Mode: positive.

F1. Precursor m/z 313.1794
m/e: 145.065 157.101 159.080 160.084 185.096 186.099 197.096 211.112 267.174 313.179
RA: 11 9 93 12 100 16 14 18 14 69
annotation: [C10H9O+] - [C11H11O+] - [C13H13O+] - [C14H13O+] [C15H15O+] [C19H23O+ (loss of CH2O2)] [precursor]
Which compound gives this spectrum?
Composition C20H25O3+; not identified further. Likely class: Prenol lipids. (p = 1.00). Eluted at 5.7 min.

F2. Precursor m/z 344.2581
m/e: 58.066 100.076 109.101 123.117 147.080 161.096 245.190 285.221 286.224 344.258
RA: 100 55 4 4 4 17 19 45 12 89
annotation: [C3H8N+] [C5H10NO+] - - [C10H11O+] [C11H13O+] [C17H25O+ (loss of C5H9NO)] [C20H29O+ (loss of C2H5NO)] - [precursor]
What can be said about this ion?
Composition C22H34NO2+; not identified further. (p = 0.95). Eluted at 5.8 min.

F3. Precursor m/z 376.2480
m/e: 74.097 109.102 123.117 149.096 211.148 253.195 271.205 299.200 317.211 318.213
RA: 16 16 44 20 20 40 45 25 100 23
annotation: [C4H12N+] [C8H13+] - [C10H13O+] [C16H19+] [C19H25+] [C19H27O+] [C20H27O2+ (loss of C2H7NO2)] [C20H29O3+ (loss of C2H5NO)] -
What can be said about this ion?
Composition C22H34NO4+; not identified further. (p = 0.99). Eluted at 5.8 min.

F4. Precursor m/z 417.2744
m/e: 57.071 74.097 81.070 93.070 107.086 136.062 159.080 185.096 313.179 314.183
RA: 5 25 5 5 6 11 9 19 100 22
annotation: [C4H9+] [C4H12N+] [C6H9+] [C7H9+] [C8H11+] - [C11H11O+] [C13H13O+] [C20H25O3+] -
What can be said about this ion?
Composition C24H37N2O4+; not identified further. This ion alone may not settle the call. (p = 0.90). Eluted at 5.7 min.

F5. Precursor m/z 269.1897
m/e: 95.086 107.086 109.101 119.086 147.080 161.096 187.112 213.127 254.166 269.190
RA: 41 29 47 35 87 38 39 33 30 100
annotation: [C7H11+] [C8H11+] [C8H13+] [C9H11+] [C10H11O+] [C11H13O+] [C13H15O+ (loss of C6H10)] [C15H17O+ (loss of C4H8)] [C18H22O+•] [precursor]
What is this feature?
Composition C19H25O+; not identified further. (p = 1.00). Eluted at 5.6 min.

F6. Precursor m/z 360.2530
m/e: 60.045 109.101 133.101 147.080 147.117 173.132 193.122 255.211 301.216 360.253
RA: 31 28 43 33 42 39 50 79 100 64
annotation: [C2H6NO+] [C8H13+] - [C10H11O+] - - [C12H17O2+] [C19H27+] [C20H29O2+ (loss of C2H5NO)] [precursor]
Annotation?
Likely formula C22H33NO3 ([M+H]+, ion C22H34NO3+). (p = 0.97). Eluted at 5.8 min.

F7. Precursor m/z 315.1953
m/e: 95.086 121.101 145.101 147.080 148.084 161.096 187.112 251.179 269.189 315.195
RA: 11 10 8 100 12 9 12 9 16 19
annotation: [C7H11+] - - [C10H11O+] - [C11H13O+] [C13H15O+] [C19H23+ (loss of CH2O2 + H2O)] [C19H25O+ (loss of CH2O2)] [precursor]
Identity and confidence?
Composition C20H27O3+; not identified further. (p = 1.00). Eluted at 5.7 min.

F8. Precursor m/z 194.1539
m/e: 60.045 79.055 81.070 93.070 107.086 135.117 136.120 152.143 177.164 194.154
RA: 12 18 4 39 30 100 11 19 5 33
annotation: [C2H6NO+] [C6H7+] [C6H9+] [C7H9+] [C8H11+ (loss of C4H9NO)] - - [C10H18N+ (loss of C2H2O)] - [precursor]
What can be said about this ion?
Composition C12H20NO+; not identified further. (p = 0.99). Eluted at 5.7 min.

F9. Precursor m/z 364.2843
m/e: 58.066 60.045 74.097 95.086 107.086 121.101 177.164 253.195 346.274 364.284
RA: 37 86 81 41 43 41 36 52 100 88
annotation: [C3H8N+] [C2H6NO+] [C4H12N+] [C7H11+] [C8H11+] - [C13H21+] [C19H25+] [C22H36NO2+ (loss of H2O)] [precursor]
Annotation?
Composition C22H38NO3+; not identified further. (p = 0.98). Eluted at 5.8 min.

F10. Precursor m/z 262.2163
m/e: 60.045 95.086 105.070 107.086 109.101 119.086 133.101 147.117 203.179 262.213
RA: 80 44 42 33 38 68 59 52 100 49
annotation: [C2H6NO+] [C7H11+] [C8H9+] [C8H11+] [C8H13+] [C9H11+] - - [C15H23+ (loss of C2H5NO)] -
Which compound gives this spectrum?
Composition C17H28NO+; not identified further. (p = 0.99). Eluted at 5.6 min.

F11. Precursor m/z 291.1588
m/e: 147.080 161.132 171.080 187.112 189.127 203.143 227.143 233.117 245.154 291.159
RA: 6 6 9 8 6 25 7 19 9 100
annotation: [C10H11O+] [C12H17+] [C12H11O+] [C13H15O+] [C13H17O+] [C14H19O+ (loss of C3H4O3)] [C16H19O+ (loss of CH2O2 + H2O)] [C14H17O3+ (loss of C3H6O)] [C16H21O2+ (loss of CH2O2)] [precursor]
Annotation?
Composition C17H23O4+; not identified further. (p = 1.00). Eluted at 5.7 min.

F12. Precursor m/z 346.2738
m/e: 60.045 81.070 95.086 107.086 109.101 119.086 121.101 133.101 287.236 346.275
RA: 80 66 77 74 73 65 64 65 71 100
annotation: [C2H6NO+] [C6H9+] [C7H11+] [C8H11+] [C8H13+] [C9H11+] - - - [precursor]
Which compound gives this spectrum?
Composition C22H36NO2+; not identified further. (p = 0.99). Eluted at 5.6 min.

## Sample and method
Source given for the study: environmental samples
MS platform: Q Exactive HF
Study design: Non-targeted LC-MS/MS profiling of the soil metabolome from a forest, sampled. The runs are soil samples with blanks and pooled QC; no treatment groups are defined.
Preparation in this study: Soil extracts analysed by LC-MS/MS on a Q Exactive HF in positive mode.
This injection: method: positive mode LC-MS/MS, Q Exactive HF; setting: forest; material: forest soil
Title: Tuebingen Forest Soil Meta-Metabolome
Keywords: Soil, Meta-Metabolome
